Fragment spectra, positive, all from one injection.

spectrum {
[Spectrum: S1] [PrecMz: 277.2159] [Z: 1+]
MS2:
53.0392 ... 43
55.0550 ... 162 "C4H7+"
67.0549 ... 336 "C5H7+"
69.0706 ... 138 "C5H9+"
79.0548 ... 770 "C6H7+"
81.0704 ... 356 "C6H9+"
83.0860 ... 87 "C6H11+"
91.0546 ... 251 "C7H7+"
93.0703 ... 999 "C7H9+"
95.0495 ... 74 "C6H7O+"
95.0859 ... 224 "C7H11+"
97.1013 ... 44 "C7H13+"
105.0701 ... 132 "C8H9+"
107.0857 ... 538 "C8H11+"
109.1013 ... 153 "C8H13+"
119.0855 ... 99 "C9H11+"
121.1013 ... 424 "C9H13+"
133.1011 ... 141 "C10H13+"
135.1167 ... 584 "C10H15+"
145.1009 ... 45 "C11H13+"
147.1162 ... 57 "C11H15+"
149.1323 ... 231 "C11H17+"
161.1320 ... 40 "C12H17+"
163.1476 ... 62 "C12H19+"
277.2157 ... 651 "C18H29O2+ (precursor)"
}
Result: FA 18:3;O, C18H30O3, [M+H-H2O]+ (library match). CE 27.5.

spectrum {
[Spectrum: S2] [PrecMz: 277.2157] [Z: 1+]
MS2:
55.0550 ... 224 "C4H7+"
57.0706 ... 72 "C4H9+"
67.0549 ... 349 "C5H7+"
69.0705 ... 204 "C5H9+"
70.0326 ... 65
70.0659 ... 90
79.0548 ... 548 "C6H7+"
81.0704 ... 386 "C6H9+"
83.0862 ... 88 "C6H11+"
91.0546 ... 290 "C7H7+"
93.0703 ... 863 "C7H9+"
95.0495 ... 76 "C6H7O+"
95.0859 ... 330 "C7H11+"
97.0650 ... 44 "C6H9O+"
97.1014 ... 47 "C7H13+"
105.0702 ... 186 "C8H9+"
107.0857 ... 576 "C8H11+"
109.0649 ... 42 "C7H9O+"
109.1015 ... 143 "C8H13+"
119.0857 ... 149 "C9H11+"
121.1012 ... 456 "C9H13+"
123.1168 ... 45 "C9H15+"
131.0854 ... 46 "C10H11+"
133.1009 ... 127 "C10H13+"
135.1167 ... 455 "C10H15+"
145.1011 ... 47 "C11H13+"
147.1167 ... 107 "C11H15+"
149.1323 ... 221 "C11H17+"
159.1166 ... 48 "C12H15+"
161.1322 ... 80 "C12H17+"
163.1115 ... 44
163.1480 ... 76 "C12H19+"
171.1166 ... 47
235.1690 ... 96 "C15H23O2+ (C3H6 lost)"
259.2044 ... 76
277.2159 ... 999 "C18H29O2+ (precursor)"
}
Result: Lipid FA 18:3;O (C18H30O3, [M+H-H2O]+), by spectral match. CE 27.5.

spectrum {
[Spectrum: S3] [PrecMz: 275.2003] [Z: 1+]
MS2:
55.0185 ... 38 "C3H3O+"
55.0551 ... 110 "C4H7+"
67.0550 ... 183 "C5H7+"
69.0705 ... 99 "C5H9+"
79.0549 ... 179 "C6H7+"
81.0705 ... 184 "C6H9+"
83.0860 ... 42 "C6H11+"
91.0547 ... 366 "C7H7+"
93.0703 ... 148 "C7H9+"
95.0493 ... 39 "C6H7O+"
95.0859 ... 121 "C7H11+"
97.0651 ... 28 "C6H9O+"
105.0702 ... 526 "C8H9+"
107.0495 ... 39 "C7H7O+"
107.0859 ... 133 "C8H11+"
109.1014 ... 60 "C8H13+"
117.0699 ... 82 "C9H9+"
119.0856 ... 335 "C9H11+"
121.0647 ... 31 "C8H9O+"
121.1012 ... 65 "C9H13+"
131.0854 ... 151 "C10H11+"
133.1011 ... 322 "C10H13+"
135.0804 ... 38 "C9H11O+"
135.1165 ... 39 "C10H15+"
143.0856 ... 33 "C11H11+"
145.1012 ... 128 "C11H13+"
147.1167 ... 206 "C11H15+"
149.0960 ... 53 "C10H13O+"
157.1008 ... 36 "C12H13+"
159.1168 ... 98 "C12H15+"
161.1325 ... 61 "C12H17+"
163.1117 ... 39 "C11H15O+"
169.1009 ... 32
173.1324 ... 59 "C13H17+"
257.1893 ... 72
275.2003 ... 999 "C18H27O2+ (precursor)"
}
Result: Ion formula C18H27O2+; adduct and structure open. Estimated probability 1.00. CE 27.5.

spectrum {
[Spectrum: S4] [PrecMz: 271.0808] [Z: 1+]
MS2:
53.0394 ... 137 "C4H5+"
55.0548 ... 49 "C4H7+"
67.0550 ... 52 "C5H7+"
69.0342 ... 606 "C4H5O+"
70.0658 ... 59
71.0498 ... 97 "C4H7O+"
73.0291 ... 103 "C3H5O2+"
81.0340 ... 324 "C5H5O+"
81.0704 ... 65 "C6H9+"
84.0809 ... 40
85.0290 ... 201 "C4H5O2+"
91.0547 ... 52 "C7H7+"
95.0860 ... 68 "C7H11+"
97.0288 ... 173 "C5H5O2+"
99.0444 ... 571 "C5H7O2+"
103.0394 ... 63 "C4H7O3+"
105.0699 ... 47 "C8H9+"
109.0286 ... 599 "C6H5O2+"
119.0490 ... 53 "C8H7O+"
124.0757 ... 58
127.0389 ... 999 "C6H7O3+"
145.0490 ... 40 "C6H9O4+"
153.0183 ... 90 "C7H5O4+"
165.0695 ... 50
253.0692 ... 42
271.0831 ... 47 "C12H15O7+ (precursor)"
}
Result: Ion formula C12H15O7+; adduct and structure open. Estimated probability 0.99. CE 27.5.

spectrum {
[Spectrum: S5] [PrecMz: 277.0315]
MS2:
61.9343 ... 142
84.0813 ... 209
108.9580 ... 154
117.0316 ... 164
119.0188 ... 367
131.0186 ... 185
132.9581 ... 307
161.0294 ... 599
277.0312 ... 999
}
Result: Unassigned. CE 27.5.

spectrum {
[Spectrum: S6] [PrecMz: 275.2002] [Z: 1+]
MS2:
55.0551 ... 116 "C4H7+"
57.0343 ... 62 "C3H5O+"
67.0550 ... 127 "C5H7+"
69.0706 ... 87 "C5H9+"
79.0548 ... 139 "C6H7+"
81.0705 ... 152 "C6H9+"
83.0860 ... 46 "C6H11+"
85.0652 ... 25 "C5H9O+"
91.0547 ... 383 "C7H7+"
93.0704 ... 151 "C7H9+"
95.0860 ... 108 "C7H11+"
105.0702 ... 482 "C8H9+"
107.0858 ... 87 "C8H11+"
109.0649 ... 33 "C7H9O+"
109.1015 ... 54 "C8H13+"
117.0698 ... 108 "C9H9+"
119.0857 ... 353 "C9H11+"
121.1011 ... 41 "C9H13+"
129.0698 ... 29 "C10H9+"
131.0856 ... 137 "C10H11+"
133.1012 ... 279 "C10H13+"
143.0853 ... 36 "C11H11+"
145.1013 ... 114 "C11H13+"
147.1166 ... 248 "C11H15+"
149.0958 ... 45 "C10H13O+"
157.1013 ... 39 "C12H13+"
159.1169 ... 163 "C12H15+"
161.1323 ... 99 "C12H17+"
171.1174 ... 26 "C13H15+"
173.1320 ... 53 "C13H17+"
183.1170 ... 29
185.1322 ... 69 "C14H17+ (C4H10O2 lost)"
203.1435 ... 57 "C14H19O+ (C4H8O lost)"
239.1793 ... 37 "C18H23+ (2 H2O lost)"
257.1900 ... 108 "C18H25O+ (H2O lost)"
275.2003 ... 999 "C18H27O2+ (precursor)"
}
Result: Ion formula C18H27O2+; adduct and structure open. Estimated probability 1.00. CE 27.5.

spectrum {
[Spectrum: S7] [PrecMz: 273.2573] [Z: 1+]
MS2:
55.0550 ... 168 "C4H7+"
57.0707 ... 147 "C4H9+"
67.0549 ... 305 "C5H7+"
69.0706 ... 326 "C5H9+"
70.0658 ... 130
71.0860 ... 63 "C5H11+"
79.0547 ... 151 "C6H7+"
81.0704 ... 497 "C6H9+"
83.0860 ... 172 "C6H11+"
84.0811 ... 84
91.0546 ... 207 "C7H7+"
93.0703 ... 341 "C7H9+"
95.0859 ... 619 "C7H11+"
97.1014 ... 77 "C7H13+"
105.0701 ... 319 "C8H9+"
107.0858 ... 386 "C8H11+"
109.1015 ... 439 "C8H13+"
119.0856 ... 302 "C9H11+"
121.1012 ... 266 "C9H13+"
123.1171 ... 149 "C9H15+"
131.0853 ... 58 "C10H11+"
133.1011 ... 262 "C10H13+"
135.1168 ... 236 "C10H15+"
145.1010 ... 51 "C11H13+"
147.1168 ... 278 "C11H15+"
149.1325 ... 147 "C11H17+"
153.0179 ... 61
161.1324 ... 228 "C12H17+"
163.1476 ... 148 "C12H19+"
175.1483 ... 121 "C13H19+ (C7H14 lost)"
177.1634 ... 90 "C13H21+ (C7H12 lost)"
189.1644 ... 120 "C14H21+ (C6H12 lost)"
191.1796 ... 63 "C14H23+ (C6H10 lost)"
203.1798 ... 107 "C15H23+ (C5H10 lost)"
217.1952 ... 157 "C16H25+ (C4H8 lost)"
273.2573 ... 999 "C20H33+ (precursor)"
}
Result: Level 4: C20H33+. CE 27.5.

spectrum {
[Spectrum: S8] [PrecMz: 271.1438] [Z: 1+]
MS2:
81.0704 ... 31 "C6H9+"
95.0858 ... 37 "C7H11+"
168.0804 ... 58 "C12H10N+"
169.0887 ... 33
182.0963 ... 32 "C13H12N+ (C3H7NO2 lost)"
183.1042 ... 103 "C13H13N+•"
198.1279 ... 79 "C14H16N+ (C2H3NO2 lost)"
212.0949 ... 38
213.1015 ... 55 "C13H13N2O+ (C3H6O lost)"
226.1232 ... 68 "C15H16NO+ (CH3NO lost)"
227.1175 ... 271 "C14H15N2O+ (C2H4O lost)"
228.1254 ... 188 "C14H16N2O+•"
243.1493 ... 132 "C15H19N2O+ (CO lost)"
255.1126 ... 611 "C15H15N2O2+ (CH4 lost)"
256.1203 ... 661 "C15H16N2O2+•"
269.1281 ... 27
271.1437 ... 999 "C16H19N2O2+ (precursor)"
}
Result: C16H19N2O2+; most likely C16H18N2O2 as [M+H]+. No structure assigned. Estimated probability 0.91. CE 27.5.

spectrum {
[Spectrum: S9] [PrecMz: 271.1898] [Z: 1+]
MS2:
55.0550 ... 403 "C4H7+"
57.0342 ... 280 "C3H5O+"
67.0549 ... 586 "C5H7+"
69.0706 ... 350 "C5H9+"
70.0494 ... 100
71.0497 ... 117 "C4H7O+"
79.0548 ... 212 "C6H7+"
81.0704 ... 943 "C6H9+"
83.0495 ... 57 "C5H7O+"
83.0861 ... 242 "C6H11+"
85.0651 ... 82 "C5H9O+"
91.0547 ... 227 "C7H7+"
93.0702 ... 249 "C7H9+"
95.0859 ... 999 "C7H11+"
97.0652 ... 164 "C6H9O+"
97.1013 ... 64 "C7H13+"
105.0701 ... 172 "C8H9+"
107.0855 ... 73 "C8H11+"
109.1013 ... 127 "C8H13+"
119.0856 ... 264 "C9H11+"
121.1013 ... 66 "C9H13+"
123.0802 ... 55 "C8H11O+"
133.1012 ... 140 "C10H13+"
135.1171 ... 92 "C10H15+"
137.1322 ... 58 "C10H17+"
161.1323 ... 300 "C12H17+"
179.1427 ... 125 "C12H19O+ (C3H8O3 lost)"
271.1893 ... 598 "C15H27O4+ (precursor)"
}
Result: Ion formula C15H27O4+; adduct and structure open. Estimated probability 1.00. CE 27.5.

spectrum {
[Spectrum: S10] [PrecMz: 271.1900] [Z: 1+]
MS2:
55.0550 ... 470 "C4H7+"
57.0343 ... 301 "C3H5O+"
67.0550 ... 599 "C5H7+"
69.0706 ... 356 "C5H9+"
71.0499 ... 128 "C4H7O+"
79.0548 ... 291 "C6H7+"
81.0705 ... 945 "C6H9+"
83.0496 ... 52 "C5H7O+"
83.0861 ... 236 "C6H11+"
85.0652 ... 104 "C5H9O+"
91.0547 ... 249 "C7H7+"
93.0703 ... 240 "C7H9+"
95.0860 ... 999 "C7H11+"
97.0651 ... 177 "C6H9O+"
97.1015 ... 54 "C7H13+"
99.0807 ... 61 "C6H11O+"
105.0702 ... 172 "C8H9+"
107.0855 ... 86 "C8H11+"
109.1014 ... 139 "C8H13+"
111.0809 ... 43 "C7H11O+"
119.0856 ... 250 "C9H11+"
121.1011 ... 61 "C9H13+"
123.0806 ... 57 "C8H11O+"
133.1010 ... 162 "C10H13+"
135.1167 ... 74 "C10H15+"
137.0960 ... 42 "C9H13O+"
137.1319 ... 65 "C10H17+"
161.1324 ... 303 "C12H17+"
179.1430 ... 112 "C12H19O+ (C3H8O3 lost)"
271.1901 ... 588 "C15H27O4+ (precursor)"
}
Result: Ion formula C15H27O4+; adduct and structure open. Estimated probability 1.00. CE 27.5.

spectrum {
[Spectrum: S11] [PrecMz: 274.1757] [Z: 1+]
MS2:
69.0706 ... 45 "C5H9+"
70.0658 ... 89 "C4H8N+"
72.0814 ... 82 "C4H10N+"
84.0450 ... 44 "C4H6NO+"
84.0813 ... 92 "C5H10N+"
86.0969 ... 999 "C5H12N+"
157.1335 ... 527 "C8H17N2O+"
185.1282 ... 143 "C9H17N2O2+ (C3H7NO2 lost)"
}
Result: C12H24N3O4+; most likely C12H23N3O4 as [M+H]+. No structure assigned. Estimated probability 0.99. CE 27.5.
Chance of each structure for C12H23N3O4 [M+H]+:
Ile-Ala-Ala, CCC(C)C(N)C(=O)NC(C)C(=O)NC(C)C(=O)O, p=15%
Leu-Ala-Ala, CC(C)CC(N)C(=O)NC(C)C(=O)NC(C)C(=O)O, p=11%
other, p=74%

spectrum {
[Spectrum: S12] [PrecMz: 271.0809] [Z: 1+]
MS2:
53.0394 ... 151 "C4H5+"
55.0550 ... 60 "C4H7+"
57.0343 ... 60 "C3H5O+"
67.0550 ... 62 "C5H7+"
69.0342 ... 597 "C4H5O+"
69.0705 ... 46 "C5H9+"
70.0657 ... 46
71.0498 ... 116 "C4H7O+"
73.0291 ... 148 "C3H5O2+"
81.0341 ... 372 "C5H5O+"
81.0704 ... 88 "C6H9+"
85.0289 ... 248 "C4H5O2+"
93.0703 ... 46 "C7H9+"
95.0860 ... 81 "C7H11+"
97.0288 ... 199 "C5H5O2+"
99.0444 ... 594 "C5H7O2+"
103.0393 ... 57 "C4H7O3+"
109.0286 ... 690 "C6H5O2+"
127.0390 ... 999 "C6H7O3+"
145.0498 ... 55 "C6H9O4+"
253.0701 ... 46 "C12H13O6+ (H2O lost)"
271.0796 ... 88 "C12H15O7+ (precursor)"
}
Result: Ion formula C12H15O7+; adduct and structure open. Estimated probability 0.99. CE 27.5.

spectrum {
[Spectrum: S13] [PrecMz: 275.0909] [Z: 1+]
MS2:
107.0494 ... 999 "C7H7O+ hydroxybenzyl"
147.0439 ... 82 "C9H7O2+"
169.0495 ... 107 "C8H9O4+"
}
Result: [M+H]+ of C15H14O5: phloretin, O=C(CCc1ccc(O)cc1)c1c(O)cc(O)cc1O. Likely class: Linear 1,3-diarylpropanoids. Estimated probability 0.93. CE 27.5.
Chance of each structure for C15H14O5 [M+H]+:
phloretin, O=C(CCc1ccc(O)cc1)c1c(O)cc(O)cc1O, p=93%
other, p=7%

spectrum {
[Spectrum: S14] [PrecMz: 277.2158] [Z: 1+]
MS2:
55.0550 ... 139 "C4H7+"
57.0706 ... 486 "C4H9+"
67.0549 ... 259 "C5H7+"
69.0705 ... 137 "C5H9+"
69.9569 ... 71
70.0659 ... 64
79.0548 ... 441 "C6H7+"
81.0704 ... 253 "C6H9+"
83.0860 ... 68 "C6H11+"
91.0547 ... 216 "C7H7+"
93.0703 ... 698 "C7H9+"
95.0495 ... 79 "C6H7O+"
95.0859 ... 194 "C7H11+"
105.0702 ... 141 "C8H9+"
107.0858 ... 377 "C8H11+"
109.1014 ... 94 "C8H13+"
119.0857 ... 122 "C9H11+"
121.1012 ... 316 "C9H13+"
131.0852 ... 40 "C10H11+"
133.1012 ... 117 "C10H13+"
135.1167 ... 318 "C10H15+"
145.1010 ... 45 "C11H13+"
147.1169 ... 71 "C11H15+"
149.1325 ... 157 "C11H17+"
161.1324 ... 40 "C12H17+"
163.1481 ... 47 "C12H19+"
179.1064 ... 292 "C11H15O2+ (C7H14 lost)"
235.1689 ... 999 "C15H23O2+ (C3H6 lost)"
259.2053 ... 41 "C18H27O+ (H2O lost)"
277.2150 ... 582 "C18H29O2+ (precursor)"
}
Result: Ion formula C18H29O2+; adduct and structure open. Estimated probability 1.00. CE 27.5.

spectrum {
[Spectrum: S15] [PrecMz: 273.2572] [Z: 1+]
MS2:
55.0550 ... 180 "C4H7+"
57.0705 ... 80 "C4H9+"
67.0549 ... 262 "C5H7+"
69.0706 ... 390 "C5H9+"
79.0549 ... 93 "C6H7+"
81.0704 ... 710 "C6H9+"
83.0858 ... 145 "C6H11+"
91.0547 ... 153 "C7H7+"
93.0703 ... 346 "C7H9+"
95.0859 ... 749 "C7H11+"
97.1015 ... 105 "C7H13+"
105.0700 ... 209 "C8H9+"
107.0857 ... 512 "C8H11+"
109.1013 ... 557 "C8H13+"
111.1170 ... 40 "C8H15+"
119.0856 ... 276 "C9H11+"
121.1012 ... 546 "C9H13+"
123.1169 ... 371 "C9H15+"
133.1007 ... 176 "C10H13+"
135.1166 ... 347 "C10H15+"
137.1319 ... 115 "C10H17+"
147.1167 ... 189 "C11H15+"
149.1323 ... 497 "C11H17+"
151.1480 ... 89 "C11H19+"
161.1320 ... 283 "C12H17+"
163.1479 ... 292 "C12H19+"
175.1481 ... 118 "C13H19+ (C7H14 lost)"
177.1636 ... 182 "C13H21+ (C7H12 lost)"
189.1634 ... 213 "C14H21+ (C6H12 lost)"
191.1787 ... 108 "C14H23+ (C6H10 lost)"
203.1791 ... 201 "C15H23+ (C5H10 lost)"
217.1947 ... 311 "C16H25+ (C4H8 lost)"
231.2111 ... 31 "C17H27+ (C3H6 lost)"
273.2571 ... 999 "C20H33+ (precursor)"
}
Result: Ion formula C20H33+; adduct and structure open. Estimated probability 1.00. CE 27.5.

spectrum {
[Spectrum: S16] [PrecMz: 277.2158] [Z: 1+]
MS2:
53.0393 ... 50 "C4H5+"
55.0550 ... 176 "C4H7+"
57.0705 ... 47 "C4H9+"
67.0549 ... 363 "C5H7+"
69.0706 ... 179 "C5H9+"
70.0698 ... 42
79.0548 ... 696 "C6H7+"
81.0704 ... 429 "C6H9+"
83.0860 ... 88 "C6H11+"
91.0546 ... 306 "C7H7+"
93.0703 ... 999 "C7H9+"
95.0496 ... 95 "C6H7O+"
95.0859 ... 282 "C7H11+"
97.1015 ... 51 "C7H13+"
105.0701 ... 142 "C8H9+"
107.0857 ... 513 "C8H11+"
109.1014 ... 128 "C8H13+"
117.0701 ... 40 "C9H9+"
119.0855 ... 108 "C9H11+"
121.1013 ... 459 "C9H13+"
131.0856 ... 55 "C10H11+"
133.1011 ... 160 "C10H13+"
135.1168 ... 456 "C10H15+"
145.1010 ... 50 "C11H13+"
147.1165 ... 85 "C11H15+"
149.1323 ... 205 "C11H17+"
159.1168 ... 48 "C12H15+"
161.1323 ... 47 "C12H17+"
163.1477 ... 75 "C12H19+"
235.1692 ... 46 "C15H23O2+ (C3H6 lost)"
259.2059 ... 58 "C18H27O+ (H2O lost)"
277.2159 ... 704 "C18H29O2+ (precursor)"
}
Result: Ion formula C18H29O2+; adduct and structure open. Estimated probability 1.00. CE 27.5.

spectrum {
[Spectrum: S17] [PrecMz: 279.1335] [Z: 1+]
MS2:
57.0706 ... 83
67.0549 ... 52
70.0658 ... 553 "C4H8N+"
70.1015 ... 47
72.0815 ... 44 "C4H10N+"
81.0705 ... 56
84.0450 ... 41 "C4H6NO+"
84.0813 ... 151 "C5H10N+"
91.0547 ... 330 "C7H7+"
95.0858 ... 52
110.0714 ... 41
116.0707 ... 896 "C5H10NO2+"
119.0492 ... 186 "C8H7O+"
120.0809 ... 43 "C8H10N+"
129.1024 ... 49
136.0755 ... 999 "C8H10NO+"
147.0440 ... 42 "C9H7O2+"
149.0232 ... 608 "C8H5O3+"
279.1337 ... 120 "C14H19N2O4+ (precursor)"
}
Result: [M+H]+ of C14H18N2O4. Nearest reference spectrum tyrosyl-proline, NC(Cc1ccc(O)cc1)C(=O)N1CCCC1C(=O)O; the fit is partial, so an isomer is as likely. CE 27.5.

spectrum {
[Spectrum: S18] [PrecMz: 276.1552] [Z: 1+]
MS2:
55.0549 ... 65 "C4H7+"
56.0503 ... 73 "C3H6N+"
56.9655 ... 90
60.0452 ... 306 "C2H6NO+"
70.0212 ... 115
70.0658 ... 255 "C4H8N+"
72.0815 ... 989 "C4H10N+"
74.0607 ... 137 "C3H8NO+"
84.0450 ... 82 "C4H6NO+"
84.0813 ... 528 "C5H10N+"
86.0606 ... 40 "C4H8NO+"
86.0969 ... 333 "C5H12N+"
87.0559 ... 137 "C3H7N2O+"
98.9757 ... 42
102.0554 ... 40 "C4H8NO2+"
110.0716 ... 62 "C5H8N3+"
114.0915 ... 181 "C6H12NO+"
120.0810 ... 61 "C8H10N+"
129.1023 ... 341 "C6H13N2O+"
130.0864 ... 52 "C6H12NO2+"
131.0818 ... 73 "C5H11N2O2+"
157.0972 ... 64 "C7H13N2O2+"
159.0764 ... 72 "C6H11N2O3+"
159.1128 ... 999 "C7H15N2O2+"
173.1284 ... 149 "C8H17N2O2+"
187.1076 ... 253 "C8H15N2O3+ (C3H7NO2 lost)"
201.1227 ... 58 "C9H17N2O3+ (C2H5NO2 lost)"
206.0705 ... 47
224.0800 ... 65
258.1443 ... 73 "C11H20N3O4+ (H2O lost)"
}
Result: C11H22N3O5+; most likely C11H21N3O5 as [M+H]+. No structure assigned. Estimated probability 0.97. CE 27.5.

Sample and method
Study organism: Polygonatum cyrtonema
Acquired on: Q Exactive
Project: Reference metabolome of Polygonatum cyrtonema, several tissues, redundant spectra removed
